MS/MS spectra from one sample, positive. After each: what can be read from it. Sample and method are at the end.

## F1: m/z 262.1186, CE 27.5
strong (>30%): 130.0654 [C9H8N+ loss of C4H8N2O3] 157.0762 [C10H9N2+ loss of C3H7NO3] 185.0712 [C11H9N2O+ loss of C2H7NO2] 203.0816 [C11H11N2O2+ loss of C2H5NO] 227.0817 [C13H11N2O2+ loss of H2O + NH3] 245.0923 [C13H13N2O3+ loss of NH3] 262.1191 [C13H16N3O3+ precursor]
medium (5-30%): 117.0577 133.0762 [C8H9N2+ loss of C5H7NO3] 143.0728 144.0810 [C10H10N+ loss of C3H6N2O3] 145.0763 [C9H9N2+ loss of C4H7NO3] 146.0603 [C9H8NO+ loss of C4H8N2O2] 154.0651 [C11H8N+ loss of C2H8N2O3] 156.0807 [C11H10N+ loss of C2H6N2O3] 158.0601 [C10H8NO+ loss of C3H8N2O2] 158.0838 [C10H10N2+•] 159.0914 [C10H11N2+ loss of C3H5NO3] 160.0761 [C10H10NO+ loss of C3H6N2O2] 171.0921 [C11H11N2+ loss of C2H5NO3] 172.0759 [C11H10NO+ loss of C2H6N2O2] 173.0710 [C10H9N2O+ loss of C3H7NO2] 175.0865 [C10H11N2O+ loss of C3H5NO2] 181.0767 [C12H9N2+ loss of CH7NO3] 182.0605 [C12H8NO+ loss of CH8N2O2] 183.0922 [C12H11N2+ loss of CH5NO3] 189.1029 [C11H13N2O+ loss of C2H3NO2] 198.1024 [C12H12N3+ loss of CH2O2 + H2O] 199.0871 [C12H11N2O+ loss of CH5NO2] 200.0715 [C12H10NO2+ loss of CH6N2O] 201.1036 209.0710 [C13H9N2O+ loss of 2 H2O + NH3] 216.1134 [C12H14N3O+ loss of CH2O2] 217.0965 [C12H13N2O2+ loss of CH3NO] 244.1075 [C13H14N3O2+ loss of H2O]
weak (<5%): 132.0810 [C9H10N+ loss of C4H6N2O3]
Identity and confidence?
Likely formula C13H15N3O3 ([M+H]+, ion C13H16N3O3+). (p = 0.97).

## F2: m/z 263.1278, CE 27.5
strong (>30%): 119.0858 [C9H11+ loss of C6H8O4] 201.0908 [C13H13O2+ loss of C2H6O2] 263.1277 [C15H19O4+ precursor]
medium (5-30%): 79.0549 [C6H7+ loss of C9H12O4] 81.0706 [C6H9+ loss of C9H10O4] 83.0498 [C5H7O+ loss of C10H12O3] 91.0547 [C7H7+ loss of C8H12O4] 93.0704 [C7H9+ loss of C8H10O4] 95.0497 [C6H7O+ loss of C9H12O3] 97.0288 [C5H5O2+ loss of C10H14O2] 105.0703 [C8H9+ loss of C7H10O4] 107.0859 [C8H11+ loss of C7H8O4] 109.0651 [C7H9O+ loss of C8H10O3] 111.0809 [C7H11O+ loss of C8H8O3] 113.0602 [C6H9O2+ loss of C9H10O2] 117.0699 [C9H9+ loss of C6H10O4] 121.0649 [C8H9O+ loss of C7H10O3] 123.0442 [C7H7O2+ loss of C8H12O2] 129.0702 [C10H9+ loss of C5H10O4] 131.0855 [C10H11+ loss of C5H8O4] 133.0650 [C9H9O+ loss of C6H10O3] 135.0805 [C9H11O+ loss of C6H8O3] 142.0776 [C11H10+•] 143.0854 [C11H11+ loss of C4H8O4] 145.1011 [C11H13+ loss of C4H6O4] 147.0807 [C10H11O+ loss of C5H8O3] 153.0912 [C9H13O2+ loss of C6H6O2] 156.0935 [C12H12+•] 157.1011 [C12H13+ loss of C3H6O4] 159.0802 [C11H11O+ loss of C4H8O3] 171.1163 [C13H15+ loss of C2H4O4] 173.0960 [C12H13O+ loss of C3H6O3] 175.1121 [C12H15O+ loss of C3H4O3] 199.1114 [C14H15O+ loss of CH2O2 + H2O] 217.1218 [C14H17O2+ loss of CH2O2] 219.1015 [C13H15O3+ loss of C2H4O]
Which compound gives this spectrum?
The ion is C15H19O4+. (p = 1.00).

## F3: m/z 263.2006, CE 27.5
strong (>30%): 67.0550 [C5H7+ loss of C12H20O2] 69.0706 [C5H9+ loss of C12H18O2] 79.0549 [C6H7+ loss of C11H20O2] 81.0705 [C6H9+ loss of C11H18O2] 93.0705 [C7H9+ loss of C10H18O2] 95.0861 [C7H11+ loss of C10H16O2] 104.9928 109.1016 [C8H13+ loss of C9H14O2] 263.2011 [C17H27O2+ precursor]
medium (5-30%): 55.0551 [C4H7+] 56.9656 57.0707 [C4H9+] 83.0500 [C5H7O+ loss of C12H20O] 83.0862 [C6H11+ loss of C11H16O2] 85.0654 [C5H9O+ loss of C12H18O] 91.0548 [C7H7+ loss of C10H20O2] 95.0498 [C6H7O+ loss of C11H20O] 97.1017 [C7H13+ loss of C10H14O2] 105.0704 [C8H9+ loss of C9H18O2] 107.0859 [C8H11+ loss of C9H16O2] 109.0652 [C7H9O+ loss of C10H18O] 119.0856 [C9H11+ loss of C8H16O2] 121.1014 [C9H13+ loss of C8H14O2] 123.1167 [C9H15+ loss of C8H12O2] 131.0858 [C10H11+ loss of C7H16O2] 133.1013 [C10H13+ loss of C7H14O2] 135.1168 [C10H15+ loss of C7H12O2] 147.1170 [C11H15+ loss of C6H12O2] 149.1325 [C11H17+ loss of C6H10O2] 151.1119 [C10H15O+ loss of C7H12O] 161.1327 [C12H17+ loss of C5H10O2] 171.1167 175.1480 [C13H19+ loss of C4H8O2] 207.1382 [C13H19O2+ loss of C4H8] 245.1897 [C17H25O+ loss of H2O] 245.2265
Which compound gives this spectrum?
The ion is C17H27O2+. Class: Fatty Acyls. (p = 1.00).

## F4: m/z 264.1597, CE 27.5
strong (>30%): 202.1592 [C14H20N+ loss of CH2O3] 234.1490 [C14H20NO2+ loss of CH2O] 264.1596 [C15H22NO3+ precursor]
medium (5-30%): 144.0809 [C10H10N+ loss of C5H12O3] 176.0709 [C10H10NO2+ loss of C5H12O] 216.1385 [C14H18NO+ loss of CH4O2]
weak (<5%): 79.0551 81.0705 91.0547 105.0702 108.0809 118.0653 [C8H8N+ loss of C7H14O3] 119.0856 130.0656 131.0735 131.0850 132.0807 [C9H10N+ loss of C6H12O3] 133.1015 146.0965 [C10H12N+ loss of C5H10O3] 158.0965 [C11H12N+ loss of C4H10O3] 159.1042 160.1117 172.0760 172.1117 [C12H14N+ loss of C3H8O3] 173.1202 174.1277 176.1435 [C12H18N+ loss of C3H4O3] 188.0706 190.0865 [C11H12NO2+ loss of C4H10O] 191.0943 204.1017 [C12H14NO2+ loss of C3H8O] 206.0819 218.1539 [C14H20NO+ loss of CH2O2] 220.0965 [C12H14NO3+ loss of C3H8] 234.1115 246.1493 [C15H20NO2+ loss of H2O]
Annotation?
The ion is C15H22NO3+. (p = 1.00).

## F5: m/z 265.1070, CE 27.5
strong (>30%): 117.0703 [C9H9+ loss of C5H8O5] 145.0649 [C10H9O+ loss of C4H8O4] 173.0599 [C11H9O2+ loss of C3H8O3] 190.0624 [C11H10O3+•] 205.0858 [C12H13O3+ loss of C2H4O2] 217.0859 [C13H13O3+ loss of CH4O2]
medium (5-30%): 56.9656 81.0703 [C6H9+ loss of C8H8O5] 91.0547 [C7H7+ loss of C7H10O5] 98.9757 105.0702 [C8H9+ loss of C6H8O5] 115.0545 [C9H7+ loss of C5H10O5] 116.9863 121.0287 [C7H5O2+ loss of C7H12O3] 122.0715 129.0699 [C10H9+ loss of C4H8O5] 131.0491 [C9H7O+ loss of C5H10O4] 131.0859 [C10H11+ loss of C4H6O5] 134.9962 137.0602 [C8H9O2+ loss of C6H8O3] 147.0806 [C10H11O+ loss of C4H6O4] 155.0602 156.0568 [C11H8O+•] 159.0803 [C11H11O+ loss of C3H6O4] 161.0594 [C10H9O2+ loss of C4H8O3] 187.0755 [C12H11O2+ loss of C2H6O3] 190.0461 202.0631 203.0702 [C12H11O3+ loss of C2H6O2] 223.0641 247.0971 [C14H15O4+ loss of H2O] 265.1068 [C14H17O5+ precursor]
weak (<5%): 107.0494 [C7H7O+ loss of C7H10O4] 141.0707 [C11H9+ loss of C3H8O5] 147.0441 [C9H7O2+ loss of C5H10O3] 175.0746 [C11H11O2+ loss of C3H6O3]
Which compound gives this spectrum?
The ion is C14H17O5+. (p = 1.00).

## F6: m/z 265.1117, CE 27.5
strong (>30%): 122.0715 [C6H8N3+ loss of C6H9NOS]
medium (5-30%): 81.0454 [C4H5N2+ loss of C8H12N2OS] 144.0478 [C6H10NOS+ loss of C6H7N3]
weak (<5%): 56.9657 69.0344 70.0659 84.0814 85.0290 97.0287 98.9759 113.0296 116.9861 126.0374 155.0466 177.0073 265.1138 [C12H17N4OS+ precursor]
Identity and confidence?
The ion is C12H17N4OS+. (p = 1.00).

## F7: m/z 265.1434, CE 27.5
strong (>30%): 67.0551 [C5H7+ loss of C10H14O4] 69.0342 [C4H5O+ loss of C11H16O3] 79.0549 [C6H7+ loss of C9H14O4] 81.0707 [C6H9+ loss of C9H12O4] 91.0547 [C7H7+ loss of C8H14O4] 93.0704 [C7H9+ loss of C8H12O4] 95.0498 [C6H7O+ loss of C9H14O3] 95.0859 [C7H11+ loss of C8H10O4] 105.0704 [C8H9+ loss of C7H12O4] 107.0859 [C8H11+ loss of C7H10O4] 109.0654 [C7H9O+ loss of C8H12O3] 111.0445 [C6H7O2+ loss of C9H14O2] 117.0703 [C9H9+ loss of C6H12O4] 119.0857 [C9H11+ loss of C6H10O4] 121.0652 [C8H9O+ loss of C7H12O3] 122.0717 131.0857 [C10H11+ loss of C5H10O4] 135.0805 [C9H11O+ loss of C6H10O3] 145.0655 [C10H9O+ loss of C5H12O3] 145.1011 [C11H13+ loss of C4H8O4] 147.0805 [C10H11O+ loss of C5H10O3] 159.0803 [C11H11O+ loss of C4H10O3] 159.1169 [C12H15+ loss of C3H6O4] 161.0961 [C11H13O+ loss of C4H8O3] 163.0394 [C9H7O3+ loss of C6H14O] 165.0910 [C10H13O2+ loss of C5H8O2] 175.0754 [C11H11O2+ loss of C4H10O2] 175.1121 [C12H15O+ loss of C3H6O3] 187.1113 [C13H15O+ loss of C2H6O3] 201.1273 [C14H17O+ loss of CH2O2 + H2O] 203.1064 [C13H15O2+ loss of C2H6O2] 247.1323 [C15H19O3+ loss of H2O] 265.1444 [C15H21O4+ precursor]
medium (5-30%): 123.0805 [C8H11O+ loss of C7H10O3] 147.1167 [C11H15+ loss of C4H6O4] 217.1226 [C14H17O2+ loss of CH4O2]
Best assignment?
The ion is C15H21O4+. (p = 1.00).

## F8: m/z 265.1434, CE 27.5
strong (>30%): 67.0550 [C5H7+ loss of C10H14O4] 91.0548 [C7H7+ loss of C8H14O4] 93.0704 [C7H9+ loss of C8H12O4] 95.0497 [C6H7O+ loss of C9H14O3] 105.0703 [C8H9+ loss of C7H12O4] 109.0651 [C7H9O+ loss of C8H12O3] 119.0858 [C9H11+ loss of C6H10O4] 121.0652 [C8H9O+ loss of C7H12O3] 123.0805 [C8H11O+ loss of C7H10O3] 131.0854 [C10H11+ loss of C5H10O4] 135.0805 [C9H11O+ loss of C6H10O3] 145.1010 [C11H13+ loss of C4H8O4] 147.0804 [C10H11O+ loss of C5H10O3] 159.0803 [C11H11O+ loss of C4H10O3] 159.1170 [C12H15+ loss of C3H6O4] 161.0961 [C11H13O+ loss of C4H8O3] 165.0912 [C10H13O2+ loss of C5H8O2] 172.0880 [C12H12O+•] 175.0754 [C11H11O2+ loss of C4H10O2] 175.1115 [C12H15O+ loss of C3H6O3] 187.1116 [C13H15O+ loss of C2H6O3] 201.1270 [C14H17O+ loss of CH2O2 + H2O] 203.1065 [C13H15O2+ loss of C2H6O2] 229.1220 [C15H17O2+ loss of 2 H2O] 247.1324 [C15H19O3+ loss of H2O] 265.1434 [C15H21O4+ precursor]
medium (5-30%): 69.0343 [C4H5O+ loss of C11H16O3] 107.0860 [C8H11+ loss of C7H10O4] 111.0445 [C6H7O2+ loss of C9H14O2] 157.1013 [C12H13+ loss of C3H8O4] 158.0725 [C11H10O+•] 173.0963 [C12H13O+ loss of C3H8O3] 173.1326 [C13H17+ loss of C2H4O4] 193.0857 [C11H13O3+ loss of C4H8O] 199.1121 [C14H15O+ loss of CH6O3] 217.1223 [C14H17O2+ loss of CH4O2]
Identity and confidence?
The ion is C15H21O4+. (p = 1.00).

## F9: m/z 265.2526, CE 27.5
strong (>30%): 55.0551 [C4H7+] 67.0551 [C5H7+ loss of C13H26O] 69.0707 [C5H9+ loss of C13H24O] 79.0550 [C6H7+ loss of C12H26O] 81.0706 [C6H9+ loss of C12H24O] 83.0862 [C6H11+ loss of C12H22O] 93.0704 [C7H9+ loss of C11H24O] 95.0861 [C7H11+ loss of C11H22O] 97.1017 [C7H13+ loss of C11H20O] 109.1016 [C8H13+ loss of C10H20O] 121.1014 [C9H13+ loss of C9H20O] 135.1169 [C10H15+ loss of C8H18O] 247.2422 [C18H31+ loss of H2O] 265.2527 [C18H33O+ precursor]
medium (5-30%): 57.0708 [C4H9+] 71.0863 [C5H11+ loss of C13H22O] 85.0654 [C5H9O+ loss of C13H24] 85.1020 [C6H13+ loss of C12H20O] 91.0547 [C7H7+ loss of C11H26O] 97.0653 [C6H9O+ loss of C12H24] 107.0860 [C8H11+ loss of C10H22O] 111.0808 [C7H11O+ loss of C11H22] 111.1173 [C8H15+ loss of C10H18O] 123.1170 [C9H15+ loss of C9H18O] 149.1325 [C11H17+ loss of C7H16O] 151.1486 [C11H19+ loss of C7H14O] 163.1482 [C12H19+ loss of C6H14O] 165.1639 [C12H21+ loss of C6H12O] 177.1640 [C13H21+ loss of C5H12O]
weak (<5%): 53.0394 71.0499 [C4H7O+ loss of C14H26] 83.0496 95.0497 [C6H7O+ loss of C12H26] 99.0809 [C6H11O+ loss of C12H22] 125.0960 [C8H13O+ loss of C10H20] 137.1326 [C10H17+ loss of C8H16O]
Annotation?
Likely formula C18H34O2 ([M+H-H2O]+, ion C18H33O+). (p = 0.93).

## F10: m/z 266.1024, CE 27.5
strong (>30%): 88.0399 [C3H6NO2+ loss of C10H10O3] 91.0549 [C7H7+ loss of C6H9NO5] 102.0554 [C4H8NO2+ loss of C9H8O3] 148.0605 [C5H10NO4+ loss of C8H6O]
medium (5-30%): 60.0453 [C2H6NO+] 220.0976 [C12H14NO3+ loss of CH2O2]
weak (<5%): 51.0266 57.0345 70.0294 81.0342 83.0862 105.0700 130.0500 135.1741 146.0601 196.0965 198.1136 206.0815 252.2027
Identity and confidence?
Likely formula C13H15NO5 ([M+H]+, ion C13H16NO5+). Class: Carboxylic acids and derivatives. (p = 0.99).

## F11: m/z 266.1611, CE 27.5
strong (>30%): 136.0619 [C5H6N5+ loss of C7H14O2] 266.1614 [C12H20N5O2+ precursor]
medium (5-30%): 234.1350 [C11H16N5O+ loss of CH4O]
weak (<5%): 61.0293 71.0499 81.0705 94.0406 119.0356 137.0460
Annotation?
Likely formula C12H19N5O2 ([M+H]+, ion C12H20N5O2+). Class: Imidazopyrimidines. (p = 0.99).

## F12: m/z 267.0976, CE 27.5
strong (>30%): 150.0550 [C8H8NO2+ loss of C4H7NO3]
medium (5-30%): 94.0656 [C6H8N+ loss of C6H7NO5] 122.0603 [C7H8NO+ loss of C5H7NO4] 267.0976 [C12H15N2O5+ precursor]
weak (<5%): 67.0550 70.0659 92.0499 100.0397 106.0655 118.0501 120.0447 122.0710 168.0656 [C8H10NO3+ loss of C4H5NO2]
Best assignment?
Likely formula C12H14N2O5 ([M+H]+, ion C12H15N2O5+). (p = 0.76).

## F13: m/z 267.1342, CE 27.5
strong (>30%): 74.0608 [C3H8NO+ loss of C10H11NO3] 120.0811 [C8H10N+ phenylalanine immonium] 166.0864 [C9H12NO2+ from *NC(Cc1ccccc1)C(=O)O]
medium (5-30%): 56.0504 [C3H6N+] 84.0451 [C4H6NO+ loss of C9H13NO3] 221.1289 [C12H17N2O2+ loss of CH2O2] 249.1229 [C13H17N2O3+ loss of H2O] 267.1346 [C13H19N2O4+ precursor]
weak (<5%): 56.9657 57.0343 [C3H5O+] 58.0660 [C3H8N+] 67.0551 70.0660 [C4H8N+ loss of C9H11NO4] 75.0448 81.0707 84.0812 [C5H10N+ loss of C8H9NO4] 85.0292 91.0548 [C7H7+ benzyl/tropylium] 93.0704 95.0861 101.0715 [C4H9N2O+ loss of C9H10O3] 103.0548 109.1018 119.0609 120.0451 131.0497 [C9H7O+ loss of C4H12N2O3] 146.0601 149.0597 [C9H9O2+ from *C(Cc1ccccc1)C(=O)O] 158.0970 [C11H12N+ loss of C2H7NO4] 161.0123 163.0395 176.0713 176.1072 [C11H14NO+ loss of C2H5NO3] 203.1192 206.1182
Which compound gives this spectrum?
[M+H]+, C13H18N2O4, CC(O)C(N)C(=O)NC(Cc1ccccc1)C(=O)O, H-Thr-Phe-OH [level 2]. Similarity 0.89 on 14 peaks.

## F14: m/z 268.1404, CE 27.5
strong (>30%): 152.0567 [C5H6N5O+ loss of C6H12O2]
medium (5-30%): 153.0407 [C5H5N4O2+ loss of C6H13NO] 268.1404 [C11H18N5O3+ precursor]
weak (<5%): 79.0548 81.0706 91.0546 110.0353 128.0456 135.0302 136.0757 147.0442 250.1292
Identity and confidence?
Likely formula C11H17N5O3 ([M+H]+, ion C11H18N5O3+). Class: Imidazopyrimidines. (p = 0.99).

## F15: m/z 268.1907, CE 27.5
strong (>30%): 224.1646 [C13H22NO2+ loss of C2H4O] 268.1907 [C15H26NO3+ precursor]
medium (5-30%): 108.0812 [C7H10N+ loss of C8H16O3] 122.0967 [C8H12N+ loss of C7H14O3] 150.1278 [C10H16N+ loss of C5H10O3] 151.1357
weak (<5%): 55.0188 55.0552 67.0551 69.0706 72.0451 73.0293 79.0550 81.0705 91.0549 93.0705 94.0658 95.0860 107.0861 123.1047 124.1124 135.1169 136.1121 152.0711 170.1176 178.1590 [C12H20N+ loss of C3H6O3] 180.1019 182.1177 194.1170 195.1253 222.1489 225.1686 226.1803 [C13H24NO2+ loss of C2H2O]
What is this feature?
The ion is C15H26NO3+. (p = 0.96).

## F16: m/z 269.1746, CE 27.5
strong (>30%): 57.0344 [C3H5O+] 67.0551 [C5H7+] 69.0707 [C5H9+] 79.0550 [C6H7+ loss of C9H18O4] 81.0706 [C6H9+ loss of C9H16O4] 93.0704 [C7H9+ loss of C8H16O4] 107.0860 [C8H11+ loss of C7H14O4] 149.1326 [C11H17+ loss of C4H8O4] 269.1747 [C15H25O4+ precursor]
medium (5-30%): 55.0551 [C4H7+] 71.0499 [C4H7O+ loss of C11H18O3] 83.0499 [C5H7O+ loss of C10H18O3] 83.0862 [C6H11+ loss of C9H14O4] 85.0653 [C5H9O+ loss of C10H16O3] 91.0548 [C7H7+ loss of C8H18O4] 95.0496 [C6H7O+ loss of C9H18O3] 95.0860 [C7H11+ loss of C8H14O4] 97.0652 [C6H9O+ loss of C9H16O3] 105.0703 [C8H9+ loss of C7H16O4] 111.0808 [C7H11O+ loss of C8H14O3] 117.0701 [C9H9+ loss of C6H16O4] 121.1014 [C9H13+ loss of C6H12O4] 131.0860 [C10H11+ loss of C5H14O4] 133.1015 [C10H13+ loss of C5H12O4] 135.1170 [C10H15+ loss of C5H10O4] 159.1168 [C12H15+ loss of C3H10O4] 177.1276 [C12H17O+ loss of C3H8O3] 195.1383 [C12H19O2+ loss of C3H6O2]
weak (<5%): 53.0393 [C4H5+] 55.0187 57.0706 69.9161 99.0811 [C6H11O+ loss of C9H14O3] 109.1013 [C8H13+ loss of C7H12O4] 119.0857 [C9H11+ loss of C6H14O4] 135.0804 [C9H11O+ loss of C6H14O3]
What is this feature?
The ion is C15H25O4+. (p = 1.00).

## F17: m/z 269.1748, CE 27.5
strong (>30%): 57.0344 [C3H5O+] 67.0550 [C5H7+] 69.0707 [C5H9+] 79.0549 [C6H7+ loss of C9H18O4] 81.0705 [C6H9+ loss of C9H16O4] 93.0704 [C7H9+ loss of C8H16O4] 107.0859 [C8H11+ loss of C7H14O4] 149.1326 [C11H17+ loss of C4H8O4] 269.1743 [C15H25O4+ precursor]
medium (5-30%): 55.0551 [C4H7+] 71.0498 [C4H7O+ loss of C11H18O3] 83.0497 [C5H7O+ loss of C10H18O3] 83.0862 [C6H11+ loss of C9H14O4] 85.0654 [C5H9O+ loss of C10H16O3] 91.0548 [C7H7+ loss of C8H18O4] 95.0498 [C6H7O+ loss of C9H18O3] 95.0861 [C7H11+ loss of C8H14O4] 97.0652 [C6H9O+ loss of C9H16O3] 105.0701 [C8H9+ loss of C7H16O4] 109.0648 [C7H9O+ loss of C8H16O3] 109.1016 [C8H13+ loss of C7H12O4] 111.0808 [C7H11O+ loss of C8H14O3] 117.0701 [C9H9+ loss of C6H16O4] 121.1014 [C9H13+ loss of C6H12O4] 131.0856 [C10H11+ loss of C5H14O4] 133.1012 [C10H13+ loss of C5H12O4] 135.1168 [C10H15+ loss of C5H10O4] 159.1169 [C12H15+ loss of C3H10O4] 177.1276 [C12H17O+ loss of C3H8O3] 195.1378 [C12H19O2+ loss of C3H6O2]
weak (<5%): 55.0186 57.0707 [C4H9+] 97.1015 99.0808 [C6H11O+ loss of C9H14O3] 119.0855 [C9H11+ loss of C6H14O4] 135.0801
What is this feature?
The ion is C15H25O4+. (p = 1.00).

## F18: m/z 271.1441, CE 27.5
strong (>30%): 255.1129 [C15H15N2O2+ loss of CH4] 256.1207 [C15H16N2O2+•] 271.1441 [C16H19N2O2+ precursor]
medium (5-30%): 81.0705 [C6H9+ loss of C10H10N2O2] 153.0185 168.0809 [C12H10N+ loss of C4H9NO2] 183.1043 [C13H13N+•] 198.1279 [C14H16N+ loss of C2H3NO2] 213.1023 [C13H13N2O+ loss of C3H6O] 226.1233 [C15H16NO+ loss of CH3NO] 227.1180 [C14H15N2O+ loss of C2H4O] 228.1258 [C14H16N2O+•] 243.1497 [C15H19N2O+ loss of CO]
weak (<5%): 55.0550 67.0551 [C5H7+] 79.0549 [C6H7+ loss of C10H12N2O2] 91.0548 [C7H7+ loss of C9H12N2O2] 93.0705 95.0860 96.0810 105.0702 108.0810 119.0493 [C8H7O+ loss of C8H12N2O] 159.0803 169.0886 182.0963 [C13H12N+ loss of C3H7NO2] 197.0834 199.0868 [C12H11N2O+ loss of C4H8O] 211.0994 212.0941 215.1542 [C14H19N2+ loss of C2O2] 240.0887 241.0976 253.1340 254.1172 269.1292
Annotation?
Likely formula C16H18N2O2 ([M+H]+, ion C16H19N2O2+). (p = 0.92).

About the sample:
Organism listed for the study: Wisteria sinensis
MS platform: Q Exactive
Title: Reference metabolome of Wisteria sinensis, several tissues, redundant spectra removed
